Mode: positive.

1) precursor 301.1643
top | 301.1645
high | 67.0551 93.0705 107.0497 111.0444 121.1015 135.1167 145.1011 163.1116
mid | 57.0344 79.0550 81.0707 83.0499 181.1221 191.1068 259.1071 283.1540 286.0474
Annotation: The ion is C15H25O6+. Energy setting: 27.5.
Annotated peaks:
- m/z 301.1645 C15H25O6+ precursor
- m/z 283.1540 C15H23O5+ loss of H2O
- m/z 191.1068 C12H15O2+
- m/z 181.1221 C11H17O2+
- m/z 163.1116 C11H15O+
- m/z 145.1011 C11H13+
- m/z 135.1167 C10H15+
- m/z 121.1015 C9H13+
- m/z 111.0444 C6H7O2+
- m/z 107.0497 C7H7O+
- m/z 93.0705 C7H9+
- m/z 83.0499 C5H7O+
- m/z 81.0707 C6H9+
- m/z 79.0550 C6H7+
- m/z 67.0551 C5H7+
- m/z 57.0344 C3H5O+

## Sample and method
Organism listed for the study: Astragalus membranaceus
Mass spectrometer: Q Exactive
Study: Reference metabolome of Astragalus membranaceus, several tissues, redundant spectra removed
